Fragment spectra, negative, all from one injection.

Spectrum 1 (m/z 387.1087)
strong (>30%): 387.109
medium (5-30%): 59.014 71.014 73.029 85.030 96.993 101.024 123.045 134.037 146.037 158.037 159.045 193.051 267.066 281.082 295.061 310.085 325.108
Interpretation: Likely formula C20H20O8 ([M-H]-, ion C20H19O8-). Confidence 0.99. Energy setting: 27.5.
Annotated peaks: 59.014 C2H3O2-; 71.014 C3H3O2-; 73.029 C3H5O2-; 85.030 C4H5O2-; 96.993 C4HO3-; 101.024 C4H5O3-; 123.045 C7H7O2-; 134.037 C8H6O2-•; 146.037 C9H6O2-•; 158.037 C10H6O2-•; 159.045 C10H7O2-; 193.051 C10H9O4- (C10H10O4 lost); 267.066 C16H11O4- (C4H8O4 lost); 295.061 C17H11O5- (C3H8O3 lost); 310.085 C18H14O5-•; 325.108 C19H17O5- (CH2O3 lost); 387.109 precursor
Possible structures for C20H20O8 [M-H]- (probability): COc1cc(C2C(C(=O)O)C(c3ccc(O)c(OC)c3)C2C(=O)O)ccc1O 0.10; COc1cc(C2OC(O)C3C(c4ccc(O)c(OC)c4)OC(=O)C23)ccc1O 0.09; other 0.81

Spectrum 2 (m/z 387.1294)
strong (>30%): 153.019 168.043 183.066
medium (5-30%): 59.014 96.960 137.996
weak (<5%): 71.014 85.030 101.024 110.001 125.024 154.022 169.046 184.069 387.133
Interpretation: Likely formula C17H24O10 ([M-H]-, ion C17H23O10-). Confidence 0.94. Energy setting: 27.5.
Annotated peaks: 59.014 C2H3O2-; 153.019 C7H5O4-; 168.043 C8H8O4-•; 183.066 C9H11O4-; 387.133 precursor

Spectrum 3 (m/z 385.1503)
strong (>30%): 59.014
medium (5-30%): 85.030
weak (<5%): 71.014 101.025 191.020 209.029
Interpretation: The ion is C18H25O9-. Confidence 0.98. Energy setting: 27.5.
Annotated peaks: 59.014 C2H3O2-; 85.030 C4H5O2-

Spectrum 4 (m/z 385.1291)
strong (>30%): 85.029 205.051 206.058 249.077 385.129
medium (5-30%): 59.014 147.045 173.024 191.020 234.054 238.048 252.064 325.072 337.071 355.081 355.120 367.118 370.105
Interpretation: Likely formula C21H22O7 ([M-H]-, ion C21H21O7-). Confidence 0.95. Energy setting: 27.5.
Annotated peaks: 59.014 C2H3O2-; 85.029 C4H5O2-; 147.045 C9H7O2-; 191.020 C6H7O7- (C15H14 lost); 205.051 C11H9O4- (C10H12O3 lost); 234.054 C12H10O5-•; 249.077 C13H13O5- (C8H8O2 lost); 252.064 C12H12O6-•; 325.072 C18H13O6- (C3H8O lost); 355.120 C20H19O6- (CH2O lost); 385.129 precursor

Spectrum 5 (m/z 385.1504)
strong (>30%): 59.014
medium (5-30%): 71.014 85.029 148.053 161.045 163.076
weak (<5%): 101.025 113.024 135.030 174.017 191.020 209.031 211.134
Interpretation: The ion is C18H25O9-. Confidence 0.98. Energy setting: 27.5.
Annotated peaks: 59.014 C2H3O2-; 71.014 C3H3O2-; 85.029 C4H5O2-; 148.053 C9H8O2-•; 161.045 C6H9O5-; 163.076 C10H11O2-

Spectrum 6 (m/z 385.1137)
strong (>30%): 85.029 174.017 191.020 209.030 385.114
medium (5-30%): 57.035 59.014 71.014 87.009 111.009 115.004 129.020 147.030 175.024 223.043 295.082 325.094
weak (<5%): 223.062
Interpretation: Likely formula C17H22O10 ([M-H]-, ion C17H21O10-). Confidence 0.97. Energy setting: 27.5.
Annotated peaks: 57.035 C3H5O-; 59.014 C2H3O2-; 71.014 C3H3O2-; 85.029 C4H5O2-; 87.009 C3H3O3-; 111.009 C5H3O3-; 115.004 C4H3O4-; 129.020 C5H5O4-; 147.030 C5H7O5-; 174.017 C6H6O6-•; 175.024 C6H7O6-; 191.020 C6H7O7- (C11H14O3 lost); 223.062 C11H11O5- (C6H10O5 lost); 295.082 C14H15O7- (C3H6O3 lost); 325.094 C15H17O8- (C2H4O2 lost); 385.114 precursor

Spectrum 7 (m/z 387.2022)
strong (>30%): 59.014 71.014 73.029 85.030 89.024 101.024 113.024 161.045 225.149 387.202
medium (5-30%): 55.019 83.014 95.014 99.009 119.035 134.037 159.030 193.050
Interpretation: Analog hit: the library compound | CC(O)C=CC1C(C)C(OC2OC(CO)C(O)C(O)C2O)C(O)CC1(C)C | [M-H]- | delta -2.0157 | -H2. Ion C19H31O8-, neutral C19H32O8. Treat the relationship as a lead only. Energy setting: 27.5.
Annotated peaks: 55.019 C3H3O-; 59.014 C2H3O2-; 71.014 C3H3O2-; 73.029 C3H5O2-; 83.014 C4H3O2-; 85.030 C4H5O2-; 89.024 C3H5O3-; 95.014 C5H3O2-; 99.009 C4H3O3-; 101.024 C4H5O3-; 113.024 C5H5O3-; 119.035 C4H7O4-; 159.030 C6H7O5-; 161.045 C6H9O5-; 225.149 C13H21O3- (C6H10O5 lost); 387.202 precursor

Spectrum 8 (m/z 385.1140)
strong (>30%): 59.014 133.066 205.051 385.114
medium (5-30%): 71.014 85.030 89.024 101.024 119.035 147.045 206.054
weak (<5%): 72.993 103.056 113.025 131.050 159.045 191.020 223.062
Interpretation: Level 3: related to the [M-H]- ion of 1-(4-hydroxyphenyl)-3-[(2R,3R,4S,5S,6R)-3,4,5-trihydroxy-6-(hydroxymethyl)oxan-2-yl]oxypropan-1-one, O=C(CCOC1OC(CO)C(O)C(O)C1O)c1ccc(O)cc1, with +C2H2O2 (+58.0055 Da). Ion C17H21O10-, neutral C17H22O10. The formula is firmer than the structure. Energy setting: 27.5.
Annotated peaks: 59.014 C2H3O2-; 71.014 C3H3O2-; 72.993 C2HO3-; 85.030 C4H5O2-; 89.024 C3H5O3-; 101.024 C4H5O3-; 113.025 C5H5O3-; 147.045 C9H7O2-; 205.051 C11H9O4- (C6H12O6 lost); 385.114 precursor

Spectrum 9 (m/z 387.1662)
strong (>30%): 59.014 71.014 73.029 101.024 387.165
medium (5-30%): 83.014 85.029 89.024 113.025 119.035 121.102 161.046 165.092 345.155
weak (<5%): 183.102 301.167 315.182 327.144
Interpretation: Likely formula C18H28O9 ([M-H]-, ion C18H27O9-). Confidence 0.99. Energy setting: 27.5.
Annotated peaks: 59.014 C2H3O2-; 71.014 C3H3O2-; 73.029 C3H5O2-; 83.014 C4H3O2-; 85.029 C4H5O2-; 89.024 C3H5O3-; 101.024 C4H5O3-; 113.025 C5H5O3-; 119.035 C4H7O4-; 121.102 C9H13-; 161.046 C6H9O5-; 165.092 C10H13O2-; 387.165 precursor
Possible structures for C18H28O9 [M-H]- (probability): CC(=O)OCC1OC(OCC=C(C)CCC=C(C)C(=O)O)C(O)C(O)C1O (in silico) 0.19; CC(=O)OCC1OC(OCC(C)=CCCC(C)=CC(=O)O)C(O)C(O)C1O (in silico) 0.04; other 0.77

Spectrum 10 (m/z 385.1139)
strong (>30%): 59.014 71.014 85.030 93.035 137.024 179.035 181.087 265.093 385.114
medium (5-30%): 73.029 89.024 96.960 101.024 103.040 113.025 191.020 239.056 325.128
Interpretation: Likely formula C17H22O10 ([M-H]-, ion C17H21O10-). Confidence 0.97. Energy setting: 27.5.
Annotated peaks: 59.014 C2H3O2-; 71.014 C3H3O2-; 73.029 C3H5O2-; 85.030 C4H5O2-; 89.024 C3H5O3-; 93.035 C6H5O-; 101.024 C4H5O3-; 103.040 C4H7O3-; 113.025 C5H5O3-; 137.024 C7H5O3-; 179.035 C9H7O4-; 181.087 C10H13O3-; 191.020 C6H7O7- (C11H14O3 lost); 239.056 C11H11O6- (C6H10O4 lost); 265.093 C10H17O8- (C7H4O2 lost); 385.114 precursor
Possible structures for C17H22O10 [M-H]- (probability): CC(C)(OC1OC(COC(=O)c2ccc(O)cc2)C(O)C(O)C1O)C(=O)O (in silico) 0.19; other 0.81

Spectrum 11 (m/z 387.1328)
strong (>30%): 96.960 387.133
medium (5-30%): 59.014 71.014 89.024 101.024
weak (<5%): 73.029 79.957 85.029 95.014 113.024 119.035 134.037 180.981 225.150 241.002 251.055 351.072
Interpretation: Likely formula C14H28O10S ([M-H]-, ion C14H27O10S-). Confidence 0.96. Energy setting: 27.5.
Annotated peaks: 59.014 C2H3O2-; 71.014 C3H3O2-; 85.029 C4H5O2-; 89.024 C3H5O3-; 96.960 HO4S-; 101.024 C4H5O3-; 113.024 C5H5O3-; 119.035 C4H7O4-; 225.150 C13H21O3- (CH6O7S lost); 241.002 C6H9O8S- (C8H18O2 lost); 387.133 precursor

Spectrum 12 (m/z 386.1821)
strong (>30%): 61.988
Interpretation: The ion is C18H28NO8-. Confidence 0.98. Energy setting: 27.5.

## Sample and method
Study organism: Melia azedarach
MS platform: Q Exactive
Dataset: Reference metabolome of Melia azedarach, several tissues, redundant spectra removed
